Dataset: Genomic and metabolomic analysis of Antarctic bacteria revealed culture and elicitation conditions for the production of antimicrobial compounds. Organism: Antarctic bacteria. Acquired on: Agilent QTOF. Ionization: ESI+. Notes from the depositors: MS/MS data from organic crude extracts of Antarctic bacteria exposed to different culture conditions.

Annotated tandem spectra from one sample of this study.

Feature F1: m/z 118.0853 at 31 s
50.0123 22
58.0661 100 C3H8N+ (C2H4O2 lost)
63.9250 11
65.9281 2
Composition C5H12NO2+; not identified further. (p = 0.97)

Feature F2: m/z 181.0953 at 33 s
53.0388 17 C4H5+
56.0130 8 C2H2NO+
56.0478 5 C3H6N+
67.0413 6
68.0493 14 C4H6N+
70.0653 100 C4H8N+
71.0656 4
Composition C9H13N2O2+; not identified further. (p = 0.99)

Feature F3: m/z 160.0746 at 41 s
51.0226 100 C4H3+
52.0197 17
53.0020 11 C3HO+
63.0222 34 C5H3+ (C5H7NO lost)
64.0272 23
65.0382 31 C5H5+ (C5H5NO lost)
66.0180 9
71.9235 6
74.0140 37
77.0367 52 C6H5+ (C4H5NO lost)
79.0165 14 C5H3O+ (C5H7N lost)
79.0386 34
88.0288 6
89.0377 66 C7H5+ (C3H5NO lost)
90.0454 9
91.0487 8
102.0490 21
104.0459 7
Composition C10H10NO+; not identified further. (p = 1.00)

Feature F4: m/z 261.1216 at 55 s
51.0228 17 C4H3+
53.0383 5 C4H5+
55.0177 7 C3H3O+
55.0532 5 C4H7+
65.0361 6
66.0435 3
70.0639 35 C4H8N+
71.0671 6
77.0384 100 C6H5+
78.0414 11
79.0422 5
79.0545 8 C6H7+
81.0401 6
91.0526 15 C7H7+
92.0574 7
97.0427 5
107.0491 42 C7H7O+
130.0700 4
cyclo(tyrosyl-prolyl), O=C1NC(Cc2ccc(O)cc2)C(=O)N2CCCC12 or a close isomer (C14H16N2O3, [M+H]+). (p = 0.91).
Candidates for C14H16N2O3 [M+H]+, with the chance of each: cyclo(tyrosyl-prolyl), O=C1NC(Cc2ccc(O)cc2)C(=O)N2CCCC12 (0.91); none of these (0.09)

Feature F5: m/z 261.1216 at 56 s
51.0222 43 C4H3+
52.0705 9
53.0378 22 C4H5+
55.0165 32 C3H3O+
57.0193 7
65.0387 30 C5H5+
68.0470 26
70.0649 67 C4H8N+
71.0691 7
77.0381 100 C6H5+
78.0425 5
79.0542 8 C6H7+
89.0364 5
91.0545 26 C7H7+
95.0576 5
101.0350 6 C3H5N2O2+
107.0485 31 C7H7O+
121.0470 4
cyclo(tyrosyl-prolyl), O=C1NC(Cc2ccc(O)cc2)C(=O)N2CCCC12 or a close isomer (C14H16N2O3, [M+H]+). (p = 0.90).
Candidates for C14H16N2O3 [M+H]+, with the chance of each: cyclo(tyrosyl-prolyl), O=C1NC(Cc2ccc(O)cc2)C(=O)N2CCCC12 (0.90); none of these (0.10)

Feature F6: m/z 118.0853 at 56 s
50.0133 34
51.0220 7 C4H3+ (CH9NO2 lost)
57.0599 17
58.0649 100 C3H8N+ (C2H4O2 lost)
65.9245 28
Composition C5H12NO2+; not identified further. (p = 0.94)

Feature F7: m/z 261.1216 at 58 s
51.0217 6 C4H3+
53.0358 5
54.0323 5 C3H4N+
55.0182 14 C3H3O+
55.0504 6
65.0379 14 C5H5+
68.0536 7
70.0640 50 C4H8N+
71.0649 4
77.0375 100 C6H5+
78.0405 16
79.0511 11
91.0543 14 C7H7+
107.0488 29 C7H7O+
108.0492 8
126.0664 4
132.0725 6
137.0699 3
cyclo(tyrosyl-prolyl), O=C1NC(Cc2ccc(O)cc2)C(=O)N2CCCC12 or a close isomer (C14H16N2O3, [M+H]+). Class: Carboxylic acids and derivatives. (p = 0.90).
Candidates for C14H16N2O3 [M+H]+, with the chance of each: cyclo(tyrosyl-prolyl), O=C1NC(Cc2ccc(O)cc2)C(=O)N2CCCC12 (0.90); none of these (0.10)

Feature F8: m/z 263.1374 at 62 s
51.0200 16
53.0380 21 C4H5+
55.0171 15 C3H3O+
55.0544 24 C4H7+
56.0496 28 C3H6N+
57.0540 22
57.9320 30
65.0362 29
72.0822 30 C4H10N+
77.0388 100 C6H5+
91.0528 98 C7H7+
107.0441 40 C2H7N2O3+
115.0493 12 C4H7N2O2+
128.0426 23
133.0514 13
140.0454 12
144.0765 14
161.0724 20
Likely formula C14H18N2O3 ([M+H]+, ion C14H19N2O3+). (p = 0.94)

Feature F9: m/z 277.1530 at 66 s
51.0238 20 C4H3+
53.0361 28
55.0173 10 C3H3O+
58.0318 14
63.0223 9 C5H3+
65.0370 26 C5H5+
65.9969 9 C3NO+
70.0615 7
77.0385 100 C6H5+
79.0168 6 C5H3O+
79.0513 9
81.0550 5
91.0524 48 C7H7+
92.0552 13
107.0490 92 C7H7O+
109.0567 13
122.0574 10
195.0804 7 C14H11O+ (CH10N2O2 lost)
Likely formula C15H20N2O3 ([M+H]+, ion C15H21N2O3+). (p = 0.94).
Candidates for C15H20N2O3 [M+H]+, with the chance of each: Cyclo(Tyr-Leu), CC(C)CC1NC(=O)C(Cc2ccc(O)cc2)NC1=O (0.24); none of these (0.76)

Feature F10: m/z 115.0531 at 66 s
50.0148 16
51.0205 12
55.9340 9
58.0651 19
59.9283 4
61.0070 77
62.0140 100
63.0210 50
65.0382 7 C5H5+ (C4H2 lost)
73.0049 14
74.0149 33
85.0041 31
85.0243 2
86.0057 6
Composition C9H7+; not identified further. Possibly formed in the source. (p = 0.94)

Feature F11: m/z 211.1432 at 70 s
51.0227 50 C4H3+
53.0377 13 C4H5+
54.0329 19 C3H4N+
55.0532 7 C4H7+
55.9365 3
57.0555 24
65.0371 11 C5H5+
66.0377 5
69.0575 4
70.0637 100 C4H8N+
74.0144 8
77.0397 21 C6H5+
78.0384 3
80.0497 5 C5H6N+
97.0372 7
124.0713 1
139.0552 3
200.8554 8
Likely formula C11H18N2O2 ([M+H]+, ion C11H19N2O2+). Class: Carboxylic acids and derivatives. (p = 0.95).
Candidates for C11H18N2O2 [M+H]+, with the chance of each: Cyclo(proline-leucine), CC(C)CC1NC(=O)C2CCCN2C1=O (0.49); none of these (0.51)

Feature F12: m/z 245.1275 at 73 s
55.0534 6 C4H7+
56.0348 1
57.0210 4
65.0384 3
70.0641 100 C4H8N+
71.0677 12
72.9357 2
77.0384 27 C6H5+
91.0557 4
97.0388 7 C4H5N2O+
98.0440 3
99.0675 4
103.0508 11 C3H7N2O2+
104.0552 2
Composition C14H17N2O2+; not identified further. (p = 1.00)

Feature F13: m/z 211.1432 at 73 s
53.0381 23 C4H5+
55.0146 6
55.0549 26 C4H7+
56.0496 20 C3H6N+
57.0195 12
57.0559 30
61.0080 22
67.0395 4
68.0455 16
69.0448 11 C3H5N2+
70.0646 100 C4H8N+
76.0272 3
79.0316 8
80.0494 8 C5H6N+
81.0514 6
85.0456 4
94.0645 19 C6H8N+
97.0370 18
Likely formula C11H18N2O2 ([M+H]+, ion C11H19N2O2+). (p = 0.91).
Candidates for C11H18N2O2 [M+H]+, with the chance of each: Cyclo(proline-leucine), CC(C)CC1NC(=O)C2CCCN2C1=O (0.36); CC(C)C1C(=O)N2CCCC2C(=O)N1C (0.03); none of these (0.61)

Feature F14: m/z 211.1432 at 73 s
55.0517 18
56.0491 23 C3H6N+
57.0601 10
58.0298 7 C2H4NO+
65.0388 15 C5H5+
67.0417 10
68.0458 28
70.0638 100 C4H8N+
77.0364 6
78.0454 11
94.0621 16
125.0704 7 C6H9N2O+ (C5H10O lost)
126.0398 4
Likely formula C11H18N2O2 ([M+H]+, ion C11H19N2O2+). (p = 0.95)

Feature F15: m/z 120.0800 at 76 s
50.0015 54 C3N+ (C5H10 lost)
51.0097 100
52.0141 23
55.9185 3
60.9910 9
61.9938 3
63.0052 5
65.0215 2
73.9939 8
75.0015 7
77.0149 11
91.0285 5
Composition C8H10N+; not identified further. (p = 0.99)

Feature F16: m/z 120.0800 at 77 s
50.0009 68 C3N+ (C5H10 lost)
51.0100 100
51.0432 7
55.9192 3
63.0044 4
64.0109 6
65.0215 8
73.9956 11
77.0202 16
90.0066 11
Composition C8H10N+; not identified further. (p = 0.99)

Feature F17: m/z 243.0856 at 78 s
51.0225 26 C4H3+
63.0217 6 C5H3+
65.0361 10
66.0461 6
68.0487 8
70.0634 25
75.0223 9
77.0374 100 C6H5+
79.0501 5
89.0357 6 C2H5N2O2+
91.0542 11 C7H7+
101.0345 6 C3H5N2O2+
103.0528 19 C8H7+
104.0487 8 C7H6N+
117.0549 6
128.0480 5 C9H6N+
134.0347 5
158.0458 6
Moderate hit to lumichrome, Cc1cc2nc3nc(O)nc(O)c3nc2cc1C; C12H10N4O2 as [M+H]+. The formula is firmer than the structure.

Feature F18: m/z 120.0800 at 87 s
50.0018 14 C3N+ (C5H10 lost)
51.0091 100
52.0008 5
52.0138 5
61.9990 20
63.0172 9
73.9955 9
75.0025 7
85.9935 2
Composition C8H10N+; not identified further. (p = 0.99)

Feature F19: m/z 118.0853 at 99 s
51.0226 100 C4H3+ (CH9NO2 lost)
53.0001 35
58.0637 68 C3H8N+ (C2H4O2 lost)
63.0196 9
63.9249 4
65.0356 23
111.0177 24
Composition C5H12NO2+; not identified further. (p = 1.00)

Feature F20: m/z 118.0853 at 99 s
50.0170 5
51.0222 14 C4H3+ (CH9NO2 lost)
52.0298 25
58.0638 100 C3H8N+ (C2H4O2 lost)
Composition C5H12NO2+; not identified further. (p = 0.96)

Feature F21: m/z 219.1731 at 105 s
51.0215 31 C4H3+
65.0382 14 C5H5+
77.0376 100 C6H5+
91.0536 78 C7H7+
93.0725 11
95.0207 10
104.0619 12
105.0684 42 C8H9+
115.0524 42 C9H7+
116.0542 14
117.0729 24
127.0337 19
127.0504 12
128.0615 44
129.0695 10
130.0774 14
155.0771 20
156.0904 12
Composition C15H23O+; not identified further. (p = 0.99)

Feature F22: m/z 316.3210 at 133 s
51.0222 3
55.0549 12 C4H7+
56.0486 5 C3H6N+
57.0697 100 C4H9+
58.0636 11 C3H8N+
69.0486 11
70.0637 92 C4H8N+
71.0872 3
79.0570 9
91.0521 2
107.9139 11
144.0753 5
Composition C19H42NO2+; not identified further. (p = 0.96).
Candidates for C19H41NO2 [M+H]+, with the chance of each: 2-[2-hydroxyethyl(pentadecyl)amino]ethanol, CCCCCCCCCCCCCCCN(CCO)CCO (0.26); none of these (0.74)

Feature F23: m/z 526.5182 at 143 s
55.0539 4 C4H7+
57.0696 100 C4H9+
58.0642 2
58.0728 7
67.0543 10 C5H7+
70.0652 32
71.0844 32 C5H11+
73.0272 7 C3H5O2+
74.0584 3
79.0502 5
83.0855 4
88.0747 43
93.0758 2
95.0846 6 C7H11+
97.1015 4
102.0915 5
163.1458 3
255.2295 2
Composition C33H68NO3+; not identified further. (p = 0.96)

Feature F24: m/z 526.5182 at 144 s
53.0395 7 C4H5+
55.0531 23 C4H7+
57.0693 100 C4H9+
58.0641 4
59.0679 3
67.0531 17 C5H7+
68.0593 3
69.0672 4
70.0634 63
71.0854 27 C5H11+
81.0683 5 C6H9+
88.0749 44
95.0875 14
102.0887 15
106.0861 7
112.1095 3
133.0955 3
300.1750 5
Composition C33H68NO3+; not identified further. (p = 0.96)

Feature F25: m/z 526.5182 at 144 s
55.0536 8 C4H7+
57.0691 100 C4H9+
58.0645 4
67.0541 13 C5H7+
69.0700 7 C5H9+
70.0649 34
71.0671 4
71.0850 16 C5H11+
72.0853 4
73.0301 3
81.0680 7 C6H9+
83.0882 4
85.0999 7 C6H13+
87.0404 5
88.0768 17
102.0917 11
106.0889 4
283.2587 5
Composition C33H68NO3+; not identified further. (p = 0.96)

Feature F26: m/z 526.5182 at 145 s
55.0157 3
55.0539 7 C4H7+
57.0692 100 C4H9+
58.0725 4
67.0535 3
70.0645 36
71.0847 19 C5H11+
81.0697 4 C6H9+
83.0858 5 C6H11+
85.1014 3
87.0426 3
88.0759 18
95.0854 3
97.0957 4
102.0935 5
106.0876 3
147.0425 3
283.2593 6
Composition C33H68NO3+; not identified further. (p = 0.96)

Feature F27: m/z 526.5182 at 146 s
55.0394 3
55.0537 6 C4H7+
57.0690 100 C4H9+
67.0527 5 C5H7+
69.0679 6
70.0640 46
71.0853 29 C5H11+
73.0266 9 C3H5O2+
81.0679 4
85.0991 6
88.0761 32
89.0797 3
95.0860 4
98.1080 3
102.0905 4
106.0855 6
128.0543 2
149.1287 3
Composition C33H68NO3+; not identified further. (p = 0.96)

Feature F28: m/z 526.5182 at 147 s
55.0536 12 C4H7+
57.0691 100 C4H9+
58.0723 4
67.0518 4
69.0675 5
70.0637 21
71.0676 10
71.0842 21 C5H11+
77.0375 4
81.0676 5
83.0847 8 C6H11+
85.0992 4
87.0389 4
88.0746 29
97.0987 4
149.1286 2
167.0677 3
283.2626 4 C18H35O2+
Composition C33H68NO3+; not identified further. (p = 0.96)

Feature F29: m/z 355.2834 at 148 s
53.0370 22 C4H5+
55.0530 100 C4H7+
56.0571 13
57.0332 41 C3H5O+
57.0689 61 C4H9+
58.0702 6
65.0414 5
67.0529 37 C5H7+
68.0553 7
69.0705 10 C5H9+
70.0621 4
79.0532 7 C6H7+
79.1011 11
81.0681 27 C6H9+
82.0730 4
83.0822 15
91.0532 8 C7H7+
95.0813 6
Composition C21H39O4+; not identified further. (p = 1.00)
